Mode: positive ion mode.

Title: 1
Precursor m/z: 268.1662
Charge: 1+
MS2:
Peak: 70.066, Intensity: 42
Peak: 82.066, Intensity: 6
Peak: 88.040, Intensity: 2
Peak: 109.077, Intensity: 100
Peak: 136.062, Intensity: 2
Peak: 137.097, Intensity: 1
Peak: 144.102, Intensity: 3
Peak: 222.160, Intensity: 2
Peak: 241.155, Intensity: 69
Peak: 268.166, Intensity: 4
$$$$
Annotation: Likely formula C13H21N3O3 ([M+H]+, ion C13H22N3O3+). Likely class: Carboxylic acids and derivatives. RT 10.0 min.
Peak formulas, by exact mass: 70.066 = C4H8N+; 82.066 = C5H8N+; 109.077 = C6H9N2+; 241.155 = C12H21N2O3+ loss of HCN; 268.166 = C13H22N3O3+ (precursor)
Chance of each structure for C13H21N3O3 [M+H]+: CC(C)CC(NC(=O)C1CCCN1CC#N)C(=O)O (in silico) (13%); something else (87%)

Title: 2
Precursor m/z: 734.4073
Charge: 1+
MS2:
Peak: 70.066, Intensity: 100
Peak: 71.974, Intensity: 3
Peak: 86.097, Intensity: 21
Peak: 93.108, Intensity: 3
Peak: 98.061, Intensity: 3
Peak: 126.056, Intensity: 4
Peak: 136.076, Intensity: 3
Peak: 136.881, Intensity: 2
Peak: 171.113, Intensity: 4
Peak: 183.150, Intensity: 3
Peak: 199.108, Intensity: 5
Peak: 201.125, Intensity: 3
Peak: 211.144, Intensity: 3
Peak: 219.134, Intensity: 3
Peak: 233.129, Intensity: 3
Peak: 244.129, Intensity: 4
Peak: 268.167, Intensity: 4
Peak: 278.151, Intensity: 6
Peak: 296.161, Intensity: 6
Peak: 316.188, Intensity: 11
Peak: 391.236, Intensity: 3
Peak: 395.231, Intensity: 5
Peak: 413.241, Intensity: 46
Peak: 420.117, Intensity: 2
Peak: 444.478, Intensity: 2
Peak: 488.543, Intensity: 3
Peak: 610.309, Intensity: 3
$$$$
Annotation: Ion formula C33H57N7NaO10+; adduct and structure open. This ion alone may not settle the call. RT 9.8 min.
Peak formulas, by exact mass: 70.066 = C4H8N+; 86.097 = C5H12N+; 126.056 = C6H8NO2+; 171.113 = C8H15N2O2+; 199.108 = C9H15N2O3+; 278.151 = C14H20N3O3+; 316.188 = C14H26N3O5+; 395.231 = C19H31N4O5+

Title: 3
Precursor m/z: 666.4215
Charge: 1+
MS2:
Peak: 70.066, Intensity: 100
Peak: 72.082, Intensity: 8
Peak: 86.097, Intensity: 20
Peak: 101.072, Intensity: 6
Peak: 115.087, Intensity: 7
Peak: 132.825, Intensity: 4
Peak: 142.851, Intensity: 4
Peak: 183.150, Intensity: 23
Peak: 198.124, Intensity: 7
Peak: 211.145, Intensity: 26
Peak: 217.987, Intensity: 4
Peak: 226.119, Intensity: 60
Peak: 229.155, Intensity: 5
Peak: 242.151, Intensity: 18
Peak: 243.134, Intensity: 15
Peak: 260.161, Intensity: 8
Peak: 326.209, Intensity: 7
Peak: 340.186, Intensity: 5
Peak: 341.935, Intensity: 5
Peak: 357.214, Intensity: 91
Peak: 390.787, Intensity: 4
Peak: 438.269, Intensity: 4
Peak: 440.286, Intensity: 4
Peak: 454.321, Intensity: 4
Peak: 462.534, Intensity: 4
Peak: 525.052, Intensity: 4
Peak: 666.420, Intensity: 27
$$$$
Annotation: Likely formula C32H55N7O8 ([M+H]+, ion C32H56N7O8+). RT 9.8 min.
Peak formulas, by exact mass: 70.066 = C4H8N+; 72.082 = C4H10N+; 86.097 = C5H12N+; 101.072 = C4H9N2O+; 115.087 = C5H11N2O+; 183.150 = C10H19N2O+; 198.124 = C9H16N3O2+; 211.145 = C11H19N2O2+; 226.119 = C10H16N3O3+; 229.155 = C11H21N2O3+; 242.151 = C11H20N3O3+; 243.134 = C11H19N2O4+; 260.161 = C11H22N3O4+; 357.214 = C16H29N4O5+; 438.269 = C16H36N7O7+; 666.420 = C32H56N7O8+ (precursor)

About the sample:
Organism or sample type: Bacillus amyloliquefaciens
MS platform: Q Exactive
Preparation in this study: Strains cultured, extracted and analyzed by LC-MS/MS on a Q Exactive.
Sample: strain: GZYCT-4
Title: Tiny Earth JGI strains Batch 1
Keywords: Tiny Earth, JGI, Antibiotic Discovery
